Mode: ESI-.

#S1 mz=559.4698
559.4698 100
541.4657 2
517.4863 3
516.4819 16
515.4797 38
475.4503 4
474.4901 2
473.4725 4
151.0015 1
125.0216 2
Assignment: C36H63O4-; most likely C36H64O4 as [M-H]-. No structure assigned. Likely class: Organooxygen compounds. (p = 0.99). Eluted at 6.1 min. CE 20.
Assigned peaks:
- 473.4725 = C33H61O-
- 475.4503 = C32H59O2-
- 515.4797 = C35H63O2-
- 541.4657 = C36H61O3-
- 559.4698 = C36H63O4- precursor

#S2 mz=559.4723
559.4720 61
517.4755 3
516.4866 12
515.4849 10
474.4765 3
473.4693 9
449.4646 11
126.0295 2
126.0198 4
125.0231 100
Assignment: C36H63O4-; most likely C36H64O4 as [M-H]-. No structure assigned. (p = 0.97). Eluted at 5.5 min. CE 20.
Assigned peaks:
- 125.0231 = C6H5O3-
- 473.4693 = C33H61O-
- 515.4849 = C35H63O2-
- 559.4720 = C36H63O4- precursor
Ranked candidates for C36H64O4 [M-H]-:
- CCCCCCCCCCCCCCCCCCCCCCCCCCCCCC(=O)c1c(O)cc(O)cc1O (in silico), p=0.17
- other, p=0.83

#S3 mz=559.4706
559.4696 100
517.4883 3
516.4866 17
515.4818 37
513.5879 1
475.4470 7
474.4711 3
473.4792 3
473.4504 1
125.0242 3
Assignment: C36H63O4-; most likely C36H64O4 as [M-H]-. No structure assigned. Likely class: Organooxygen compounds. (p = 0.99). Eluted at 6.1 min. CE 20.
Assigned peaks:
- 125.0242 = C6H5O3-
- 475.4470 = C32H59O2-
- 515.4818 = C35H63O2-
- 559.4696 = C36H63O4- precursor

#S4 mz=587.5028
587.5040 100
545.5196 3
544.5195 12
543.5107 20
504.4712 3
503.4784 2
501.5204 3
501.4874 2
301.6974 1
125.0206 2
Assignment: C38H67O4-; most likely C38H68O4 as [M-H]-. No structure assigned. Likely class: Organooxygen compounds. (p = 0.95). Eluted at 6.6 min. CE 20.
Assigned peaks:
- 503.4784 = C34H63O2-
- 543.5107 = C37H67O2-
- 587.5040 = C38H67O4- precursor
Ranked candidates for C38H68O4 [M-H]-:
- CCCCCCCCCCCCCCCCCCCCCCCCCCCCCCCC(=O)c1c(O)cc(O)cc1O (in silico), p=0.11
- other, p=0.89

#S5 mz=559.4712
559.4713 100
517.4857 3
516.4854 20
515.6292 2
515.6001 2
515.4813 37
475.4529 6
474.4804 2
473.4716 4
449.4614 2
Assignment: C36H63O4-; most likely C36H64O4 as [M-H]-. No structure assigned. Likely class: Organooxygen compounds. (p = 0.99). Eluted at 6.1 min. CE 20.
Assigned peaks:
- 473.4716 = C33H61O-
- 475.4529 = C32H59O2-
- 515.4813 = C35H63O2-
- 559.4713 = C36H63O4- precursor

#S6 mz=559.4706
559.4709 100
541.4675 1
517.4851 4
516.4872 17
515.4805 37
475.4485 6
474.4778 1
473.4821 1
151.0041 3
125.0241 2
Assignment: C36H63O4-; most likely C36H64O4 as [M-H]-. No structure assigned. Likely class: Organooxygen compounds. (p = 0.98). Eluted at 6.1 min. CE 20.
Assigned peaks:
- 125.0241 = C6H5O3-
- 475.4485 = C32H59O2-
- 515.4805 = C35H63O2-
- 559.4709 = C36H63O4- precursor

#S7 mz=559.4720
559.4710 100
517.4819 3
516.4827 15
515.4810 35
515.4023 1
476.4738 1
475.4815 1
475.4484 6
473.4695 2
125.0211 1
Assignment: C36H63O4-; most likely C36H64O4 as [M-H]-. No structure assigned. (p = 0.97). Eluted at 6.1 min. CE 20.
Assigned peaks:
- 473.4695 = C33H61O-
- 475.4484 = C32H59O2-
- 515.4810 = C35H63O2-
- 559.4710 = C36H63O4- precursor
Ranked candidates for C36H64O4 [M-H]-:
- CCCCCCCCCCCCCCCCCCCCCCCCCCCCCC(=O)c1c(O)cc(O)cc1O (in silico), p=0.15
- other, p=0.85

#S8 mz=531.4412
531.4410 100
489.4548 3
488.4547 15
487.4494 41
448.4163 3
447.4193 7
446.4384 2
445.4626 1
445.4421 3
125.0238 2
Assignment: C34H59O4-; most likely C34H60O4 as [M-H]-. No structure assigned. Likely class: Organooxygen compounds. (p = 0.90). Eluted at 5.6 min. CE 20.
Assigned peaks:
- 125.0238 = C6H5O3-
- 445.4421 = C31H57O-
- 447.4193 = C30H55O2-
- 487.4494 = C33H59O2-
- 531.4410 = C34H59O4- precursor
Ranked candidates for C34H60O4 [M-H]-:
- CCCCCCCCCCCCCCCCCCCCCCCCCCCC(=O)c1c(O)cc(O)cc1O (in silico), p=0.11
- other, p=0.89

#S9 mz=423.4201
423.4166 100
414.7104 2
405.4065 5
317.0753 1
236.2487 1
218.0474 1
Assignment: Ion formula C28H55O2-; adduct and structure open. Likely class: Fatty Acyls. (p = 0.95). Eluted at 5.8 min. CE 20.
Assigned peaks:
- 405.4065 = C28H53O-
- 423.4166 = C28H55O2- precursor

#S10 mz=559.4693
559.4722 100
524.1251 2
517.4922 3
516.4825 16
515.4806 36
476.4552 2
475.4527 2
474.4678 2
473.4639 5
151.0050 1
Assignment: C36H63O4-; most likely C36H64O4 as [M-H]-. No structure assigned. Likely class: Organooxygen compounds. (p = 0.96). Eluted at 6.1 min. CE 20.
Assigned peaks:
- 475.4527 = C32H59O2-
- 515.4806 = C35H63O2-
- 559.4722 = C36H63O4- precursor

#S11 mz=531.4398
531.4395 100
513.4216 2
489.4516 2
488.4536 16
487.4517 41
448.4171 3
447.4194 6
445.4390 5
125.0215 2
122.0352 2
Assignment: C34H59O4-; most likely C34H60O4 as [M-H]-. No structure assigned. Likely class: Organooxygen compounds. (p = 0.90). Eluted at 5.6 min. CE 20.
Assigned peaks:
- 445.4390 = C31H57O-
- 447.4194 = C30H55O2-
- 487.4517 = C33H59O2-
- 531.4395 = C34H59O4- precursor
Ranked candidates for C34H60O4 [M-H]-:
- CCCCCCCCCCCCCCCCCCCCCCCCCCCC(=O)c1c(O)cc(O)cc1O (in silico), p=0.11
- other, p=0.89

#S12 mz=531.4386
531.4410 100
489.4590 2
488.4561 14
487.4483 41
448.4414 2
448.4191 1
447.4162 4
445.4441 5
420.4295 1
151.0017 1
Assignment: C34H59O4-; most likely C34H60O4 as [M-H]-. No structure assigned. Likely class: Organooxygen compounds. (p = 0.90). Eluted at 5.5 min. CE 20.
Assigned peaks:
- 445.4441 = C31H57O-
- 447.4162 = C30H55O2-
- 487.4483 = C33H59O2-
- 531.4410 = C34H59O4- precursor
Ranked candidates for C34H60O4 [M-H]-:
- CCCCCCCCCCCCCCCCCCCCCCCCCCCC(=O)c1c(O)cc(O)cc1O (in silico), p=0.11
- other, p=0.89

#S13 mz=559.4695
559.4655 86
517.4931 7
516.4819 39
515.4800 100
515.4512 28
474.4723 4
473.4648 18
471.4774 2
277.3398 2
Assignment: Not annotated. Eluted at 5.7 min. CE 20.

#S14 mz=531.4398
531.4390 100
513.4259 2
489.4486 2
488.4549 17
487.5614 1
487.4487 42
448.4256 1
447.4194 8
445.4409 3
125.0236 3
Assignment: C34H59O4-; most likely C34H60O4 as [M-H]-. No structure assigned. Likely class: Organooxygen compounds. (p = 0.90). Eluted at 5.6 min. CE 20.
Assigned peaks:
- 125.0236 = C6H5O3-
- 445.4409 = C31H57O-
- 447.4194 = C30H55O2-
- 487.4487 = C33H59O2-
- 513.4259 = C34H57O3-
- 531.4390 = C34H59O4- precursor
Ranked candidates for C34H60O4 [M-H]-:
- CCCCCCCCCCCCCCCCCCCCCCCCCCCC(=O)c1c(O)cc(O)cc1O (in silico), p=0.11
- other, p=0.89

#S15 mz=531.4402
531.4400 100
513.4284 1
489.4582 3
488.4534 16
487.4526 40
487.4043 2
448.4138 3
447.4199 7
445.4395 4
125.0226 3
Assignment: C34H59O4-; most likely C34H60O4 as [M-H]-. No structure assigned. (p = 0.90). Eluted at 5.6 min. CE 20.
Assigned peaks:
- 445.4395 = C31H57O-
- 447.4199 = C30H55O2-
- 487.4526 = C33H59O2-
- 531.4400 = C34H59O4- precursor
Ranked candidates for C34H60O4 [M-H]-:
- CCCCCCCCCCCCCCCCCCCCCCCCCCCC(=O)c1c(O)cc(O)cc1O (in silico), p=0.11
- other, p=0.89

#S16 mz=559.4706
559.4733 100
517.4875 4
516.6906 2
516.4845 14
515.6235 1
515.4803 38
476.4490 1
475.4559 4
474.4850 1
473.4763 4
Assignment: C36H63O4-; most likely C36H64O4 as [M-H]-. No structure assigned. Likely class: Organooxygen compounds. (p = 0.99). Eluted at 6.1 min. CE 20.
Assigned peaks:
- 473.4763 = C33H61O-
- 515.4803 = C35H63O2-
- 559.4733 = C36H63O4- precursor

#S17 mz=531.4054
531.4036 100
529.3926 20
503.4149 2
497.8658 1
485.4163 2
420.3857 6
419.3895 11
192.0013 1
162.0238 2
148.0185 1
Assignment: Not annotated. Eluted at 6.4 min. CE 20.

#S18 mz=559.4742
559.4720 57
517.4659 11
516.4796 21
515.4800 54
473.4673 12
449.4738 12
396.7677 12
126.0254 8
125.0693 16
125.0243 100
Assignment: C36H63O4-; most likely C36H64O4 as [M-H]-. No structure assigned. (p = 0.93). Eluted at 5.5 min. CE 20.
Assigned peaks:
- 125.0243 = C6H5O3-
- 515.4800 = C35H63O2-
- 517.4659 = C34H61O3-
- 559.4720 = C36H63O4- precursor
Ranked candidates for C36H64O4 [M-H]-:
- CCCCCCCCCCCCCCCCCCCCCCCCCCCCCC(=O)c1c(O)cc(O)cc1O (in silico), p=0.20
- other, p=0.80

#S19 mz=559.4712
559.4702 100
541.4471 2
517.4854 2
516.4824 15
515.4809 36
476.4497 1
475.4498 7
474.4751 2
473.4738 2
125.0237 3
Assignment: C36H63O4-; most likely C36H64O4 as [M-H]-. No structure assigned. Likely class: Organooxygen compounds. (p = 0.99). Eluted at 6.1 min. CE 20.
Assigned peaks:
- 125.0237 = C6H5O3-
- 473.4738 = C33H61O-
- 475.4498 = C32H59O2-
- 515.4809 = C35H63O2-
- 559.4702 = C36H63O4- precursor

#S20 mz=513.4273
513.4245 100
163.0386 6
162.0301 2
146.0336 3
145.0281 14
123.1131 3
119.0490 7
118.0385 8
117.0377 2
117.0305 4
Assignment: No confident match or formula. Eluted at 5.7 min. CE 20.

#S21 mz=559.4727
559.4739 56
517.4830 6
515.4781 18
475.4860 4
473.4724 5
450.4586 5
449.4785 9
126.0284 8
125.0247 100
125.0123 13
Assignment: C36H63O4-; most likely C36H64O4 as [M-H]-. No structure assigned. (p = 0.92). Eluted at 5.5 min. CE 20.
Assigned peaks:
- 125.0247 = C6H5O3-
- 473.4724 = C33H61O-
- 515.4781 = C35H63O2-
- 559.4739 = C36H63O4- precursor
Ranked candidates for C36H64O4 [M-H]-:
- CCCCCCCCCCCCCCCCCCCCCCCCCCCCCC(=O)c1c(O)cc(O)cc1O (in silico), p=0.12
- other, p=0.88

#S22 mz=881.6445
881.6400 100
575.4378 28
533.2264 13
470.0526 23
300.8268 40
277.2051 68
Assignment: Unassigned. Eluted at 5.7 min. CE 20.

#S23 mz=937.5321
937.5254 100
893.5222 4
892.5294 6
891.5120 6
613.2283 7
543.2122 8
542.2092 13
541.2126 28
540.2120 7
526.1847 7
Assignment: No annotation. Eluted at 5.6 min. CE 20.

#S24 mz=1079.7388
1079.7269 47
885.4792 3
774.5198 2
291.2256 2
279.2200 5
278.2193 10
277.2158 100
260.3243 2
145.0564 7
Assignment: Unknown. Eluted at 5.8 min. CE 20.

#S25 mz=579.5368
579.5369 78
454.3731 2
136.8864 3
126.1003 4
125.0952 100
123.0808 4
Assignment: No confident match or formula. Eluted at 6.5 min. CE 20.

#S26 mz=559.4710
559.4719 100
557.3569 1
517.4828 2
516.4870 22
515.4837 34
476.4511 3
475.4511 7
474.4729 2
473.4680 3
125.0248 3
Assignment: C36H63O4-; most likely C36H64O4 as [M-H]-. No structure assigned. Likely class: Organooxygen compounds. (p = 0.99). Eluted at 6.1 min. CE 20.
Assigned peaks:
- 125.0248 = C6H5O3-
- 473.4680 = C33H61O-
- 475.4511 = C32H59O2-
- 515.4837 = C35H63O2-
- 559.4719 = C36H63O4- precursor

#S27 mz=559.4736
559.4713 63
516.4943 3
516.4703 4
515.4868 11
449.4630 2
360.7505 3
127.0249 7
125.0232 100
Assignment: C36H63O4-; most likely C36H64O4 as [M-H]-. No structure assigned. (p = 0.97). Eluted at 5.6 min. CE 20.
Assigned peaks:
- 125.0232 = C6H5O3-
- 515.4868 = C35H63O2-
- 559.4713 = C36H63O4- precursor
Ranked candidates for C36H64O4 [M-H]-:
- CCCCCCCCCCCCCCCCCCCCCCCCCCCCCC(=O)c1c(O)cc(O)cc1O (in silico), p=0.17
- other, p=0.83

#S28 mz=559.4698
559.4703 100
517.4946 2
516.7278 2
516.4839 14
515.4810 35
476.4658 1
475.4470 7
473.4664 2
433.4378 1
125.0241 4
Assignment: C36H63O4-; most likely C36H64O4 as [M-H]-. No structure assigned. (p = 0.98). Eluted at 6.1 min. CE 20.
Assigned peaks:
- 125.0241 = C6H5O3-
- 475.4470 = C32H59O2-
- 515.4810 = C35H63O2-
- 559.4703 = C36H63O4- precursor

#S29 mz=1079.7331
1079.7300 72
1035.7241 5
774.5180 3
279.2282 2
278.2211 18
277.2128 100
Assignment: No confident match or formula. Eluted at 5.9 min. CE 20.

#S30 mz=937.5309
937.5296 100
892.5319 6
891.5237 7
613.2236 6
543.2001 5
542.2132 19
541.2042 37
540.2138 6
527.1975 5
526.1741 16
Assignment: No annotation. Eluted at 5.3 min. CE 20.

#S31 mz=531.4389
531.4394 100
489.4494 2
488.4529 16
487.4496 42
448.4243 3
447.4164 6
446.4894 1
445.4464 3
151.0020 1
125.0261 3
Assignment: C34H59O4-; most likely C34H60O4 as [M-H]-. No structure assigned. Likely class: Organooxygen compounds. (p = 0.90). Eluted at 5.6 min. CE 20.
Assigned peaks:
- 447.4164 = C30H55O2-
- 487.4496 = C33H59O2-
- 531.4394 = C34H59O4- precursor
Ranked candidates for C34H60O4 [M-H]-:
- CCCCCCCCCCCCCCCCCCCCCCCCCCCC(=O)c1c(O)cc(O)cc1O (in silico), p=0.11
- other, p=0.89

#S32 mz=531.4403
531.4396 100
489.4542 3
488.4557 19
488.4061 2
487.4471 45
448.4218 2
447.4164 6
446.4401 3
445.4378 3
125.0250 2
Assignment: C34H59O4-; most likely C34H60O4 as [M-H]-. No structure assigned. Likely class: Organooxygen compounds. (p = 0.90). Eluted at 5.6 min. CE 20.
Assigned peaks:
- 125.0250 = C6H5O3-
- 445.4378 = C31H57O-
- 447.4164 = C30H55O2-
- 487.4471 = C33H59O2-
- 531.4396 = C34H59O4- precursor
Ranked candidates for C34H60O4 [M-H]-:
- CCCCCCCCCCCCCCCCCCCCCCCCCCCC(=O)c1c(O)cc(O)cc1O (in silico), p=0.11
- other, p=0.89

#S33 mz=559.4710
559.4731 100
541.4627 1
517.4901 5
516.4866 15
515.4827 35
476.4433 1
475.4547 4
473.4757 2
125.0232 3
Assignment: C36H63O4-; most likely C36H64O4 as [M-H]-. No structure assigned. Likely class: Organooxygen compounds. (p = 0.99). Eluted at 6.1 min. CE 20.
Assigned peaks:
- 125.0232 = C6H5O3-
- 473.4757 = C33H61O-
- 475.4547 = C32H59O2-
- 515.4827 = C35H63O2-
- 559.4731 = C36H63O4- precursor

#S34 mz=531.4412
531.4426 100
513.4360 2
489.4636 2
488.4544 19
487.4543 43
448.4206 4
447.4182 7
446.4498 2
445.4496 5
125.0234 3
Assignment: C34H59O4-; most likely C34H60O4 as [M-H]-. No structure assigned. (p = 0.90). Eluted at 5.6 min. CE 20.
Assigned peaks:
- 125.0234 = C6H5O3-
- 447.4182 = C30H55O2-
- 487.4543 = C33H59O2-
- 531.4426 = C34H59O4- precursor
Ranked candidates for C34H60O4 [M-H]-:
- CCCCCCCCCCCCCCCCCCCCCCCCCCCC(=O)c1c(O)cc(O)cc1O (in silico), p=0.11
- other, p=0.89

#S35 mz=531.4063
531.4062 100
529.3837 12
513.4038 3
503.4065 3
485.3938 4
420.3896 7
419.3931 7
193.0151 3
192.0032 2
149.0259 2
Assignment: Not annotated. Eluted at 6.4 min. CE 20.

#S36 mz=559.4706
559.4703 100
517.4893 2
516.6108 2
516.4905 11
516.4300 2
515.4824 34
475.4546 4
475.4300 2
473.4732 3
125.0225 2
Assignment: C36H63O4-; most likely C36H64O4 as [M-H]-. No structure assigned. Likely class: Organooxygen compounds. (p = 0.98). Eluted at 6.1 min. CE 20.
Assigned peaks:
- 473.4732 = C33H61O-
- 475.4300 = C35H55-
- 475.4546 = C32H59O2-
- 515.4824 = C35H63O2-
- 559.4703 = C36H63O4- precursor

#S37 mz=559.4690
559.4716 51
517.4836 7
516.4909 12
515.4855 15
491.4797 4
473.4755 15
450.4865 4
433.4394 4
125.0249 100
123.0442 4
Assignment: C36H63O4-; most likely C36H64O4 as [M-H]-. No structure assigned. (p = 0.92). Eluted at 5.5 min. CE 20.
Assigned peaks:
- 123.0442 = C7H7O2-
- 125.0249 = C6H5O3-
- 473.4755 = C33H61O-
- 515.4855 = C35H63O2-
- 559.4716 = C36H63O4- precursor
Ranked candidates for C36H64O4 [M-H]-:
- CCCCCCCCCCCCCCCCCCCCCCCCCCCCCC(=O)c1c(O)cc(O)cc1O (in silico), p=0.12
- other, p=0.88

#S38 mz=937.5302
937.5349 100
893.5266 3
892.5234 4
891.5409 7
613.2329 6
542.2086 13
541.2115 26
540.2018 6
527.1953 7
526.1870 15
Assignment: No annotation. Eluted at 5.6 min. CE 20.

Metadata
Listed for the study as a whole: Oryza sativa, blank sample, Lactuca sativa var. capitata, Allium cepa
Instrument: Waters Xevo G2 Q-Tof
Sample metadata: organism: Fragaria x ananassa; tissue: calyx
Data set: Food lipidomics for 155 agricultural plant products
